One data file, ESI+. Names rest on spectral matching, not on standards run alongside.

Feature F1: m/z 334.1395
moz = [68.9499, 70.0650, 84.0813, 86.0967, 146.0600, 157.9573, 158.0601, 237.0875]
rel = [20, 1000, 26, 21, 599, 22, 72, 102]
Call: Likely formula C16H19N3O5 ([M+H]+, ion C16H20N3O5+). Retention 9.0 min. Energy setting: 50.
Annotated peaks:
- 70.0650: C4H8N+
- 146.0600: C9H8NO+
- 158.0601: C10H8NO+
- 237.0875: C11H13N2O4+
Possible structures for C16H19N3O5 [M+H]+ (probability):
- 0.16 O=C(O)C(CC1(O)C(=O)Nc2ccccc21)NC(=O)C1CCCN1 (in silico)
- 0.84 none of these

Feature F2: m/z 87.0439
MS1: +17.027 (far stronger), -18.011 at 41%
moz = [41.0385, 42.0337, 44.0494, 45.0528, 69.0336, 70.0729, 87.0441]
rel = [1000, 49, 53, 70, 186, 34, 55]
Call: Likely formula C4H6O2 ([M+H]+, ion C4H7O2+). Retention 9.0 min. Energy setting: 50.
Annotated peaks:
- 41.0385: C3H5+
- 69.0336: C4H5O+
- 87.0441: precursor
Possible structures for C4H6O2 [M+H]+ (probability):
- 0.11 Crotonic acid, CC=CC(=O)O
- 0.08 gamma-Butyrolactone, O=C1CCCO1
- 0.08 Cyclopropane carboxylic acid, O=C(O)C1CC1
- 0.04 Methacrylic acid, C=C(C)C(=O)O
- 0.04 beta-Butyrolactone, CC1CC(=O)O1
- 0.65 none of these

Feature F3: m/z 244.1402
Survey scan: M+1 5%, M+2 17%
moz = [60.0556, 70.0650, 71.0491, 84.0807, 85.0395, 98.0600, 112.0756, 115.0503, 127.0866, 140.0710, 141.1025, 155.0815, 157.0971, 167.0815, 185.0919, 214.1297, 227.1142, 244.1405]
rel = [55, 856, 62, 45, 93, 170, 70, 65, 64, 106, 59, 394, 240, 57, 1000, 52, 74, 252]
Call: Likely formula C9H17N5O3 ([M+H]+, ion C9H18N5O3+). Retention 9.0 min. Energy setting: 50.
Annotated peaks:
- 70.0650: C4H8N+
- 71.0491: C4H7O+
- 84.0807: C5H10N+
- 85.0395: C3H5N2O+
- 98.0600: C5H8NO+
- 112.0756: C6H10NO+
- 115.0503: C4H7N2O2+
- 127.0866: C6H11N2O+
- 140.0710: C7H10NO2+
- 141.1025: C7H13N2O+
- 155.0815: C7H11N2O2+
- 157.0971: C7H13N2O2+
- 167.0815: C8H11N2O2+
- 185.0919: C8H13N2O3+
- 214.1297: C8H16N5O2+
- 227.1142: C9H15N4O3+
- 244.1405: precursor

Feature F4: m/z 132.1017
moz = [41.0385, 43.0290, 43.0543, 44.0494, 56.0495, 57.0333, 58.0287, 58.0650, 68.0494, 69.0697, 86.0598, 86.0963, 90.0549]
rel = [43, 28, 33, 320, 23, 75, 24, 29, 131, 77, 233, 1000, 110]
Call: C6H13NO2, [M+H]+: Leucine or an isomer (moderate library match). CC(C)CC(N)C(=O)O. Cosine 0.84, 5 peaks. Retention 9.0 min. Energy setting: 50.
Annotated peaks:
- 41.0385: C3H5+
- 43.0543: C3H7+
- 44.0494: C2H6N+
- 69.0697: C5H9+
- 86.0963: C5H12N+

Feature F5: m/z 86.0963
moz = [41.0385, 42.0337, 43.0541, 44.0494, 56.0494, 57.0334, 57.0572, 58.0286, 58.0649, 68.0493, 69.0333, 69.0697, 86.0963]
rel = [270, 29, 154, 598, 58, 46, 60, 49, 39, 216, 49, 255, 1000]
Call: Ion formula C5H12N+; adduct and structure open. Retention 9.0 min. Energy setting: 50.
Annotated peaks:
- 41.0385: C3H5+
- 42.0337: C2H4N+
- 43.0541: C3H7+
- 44.0494: C2H6N+
- 56.0494: C3H6N+
- 58.0649: C3H8N+
- 69.0697: C5H9+
- 86.0963: precursor

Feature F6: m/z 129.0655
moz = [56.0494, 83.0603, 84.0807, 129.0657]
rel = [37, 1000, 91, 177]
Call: Likely formula C5H8N2O2 ([M+H]+, ion C5H9N2O2+). Likely class: Carboxylic acids and derivatives. Retention 9.0 min. Energy setting: 50.
Annotated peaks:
- 83.0603: C4H7N2+
- 129.0657: precursor
Possible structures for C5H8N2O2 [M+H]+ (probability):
- 0.15 1,4,5,6-tetrahydropyridazine-6-carboxylic acid, O=C(O)C1CCC=NN1
- 0.06 2-Amino-4-cyanobutanoic acid, N#CCCC(N)C(=O)O
- 0.04 3-methyl-4,5-dihydro-1H-pyrazole-5-carboxylic acid, CC1=NNC(C(=O)O)C1
- 0.04 1,4,5,6-tetrahydropyrimidine-6-carboxylic acid, O=C(O)C1CCN=CN1
- 0.71 none of these

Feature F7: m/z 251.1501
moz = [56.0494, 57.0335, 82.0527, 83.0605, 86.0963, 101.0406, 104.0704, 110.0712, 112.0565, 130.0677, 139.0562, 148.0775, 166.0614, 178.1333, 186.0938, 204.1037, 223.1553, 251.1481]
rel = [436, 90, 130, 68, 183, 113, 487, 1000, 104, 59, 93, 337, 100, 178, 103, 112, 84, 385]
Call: Ion formula C12H19N4O2+; adduct and structure open. Likely class: Carboxylic acids and derivatives. Retention 9.0 min. Energy setting: 50.
Annotated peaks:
- 56.0494: C3H6N+
- 57.0335: C3H5O+
- 83.0605: C4H7N2+
- 86.0963: C5H12N+
- 104.0704: C4H10NO2+
- 110.0712: C5H8N3+
- 166.0614: C7H8N3O2+
- 178.1333: C10H16N3+
- 223.1553: C11H19N4O+
- 251.1481: precursor

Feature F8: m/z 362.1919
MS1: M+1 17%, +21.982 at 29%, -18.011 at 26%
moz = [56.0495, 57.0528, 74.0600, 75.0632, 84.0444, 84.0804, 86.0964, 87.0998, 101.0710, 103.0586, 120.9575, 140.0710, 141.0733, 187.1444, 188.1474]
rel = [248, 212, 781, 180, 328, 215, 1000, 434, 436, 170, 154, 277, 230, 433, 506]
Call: Likely formula C15H27N3O7 ([M+H]+, ion C15H28N3O7+). Likely class: Polypeptides. Retention 9.0 min. Energy setting: 50.
Annotated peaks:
- 56.0495: C3H6N+
- 74.0600: C3H8NO+
- 84.0444: C4H6NO+
- 84.0804: C5H10N+
- 86.0964: C5H12N+
- 101.0710: C4H9N2O+
- 140.0710: C7H10NO2+
- 187.1444: C9H19N2O2+

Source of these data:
Source: Escherichia coli
MS platform: Thermo Orbitrap Exploris 240
Material: culture supernatant
Dose: 4x MIC
Time: 2 h
Strain: clinical isolate
Data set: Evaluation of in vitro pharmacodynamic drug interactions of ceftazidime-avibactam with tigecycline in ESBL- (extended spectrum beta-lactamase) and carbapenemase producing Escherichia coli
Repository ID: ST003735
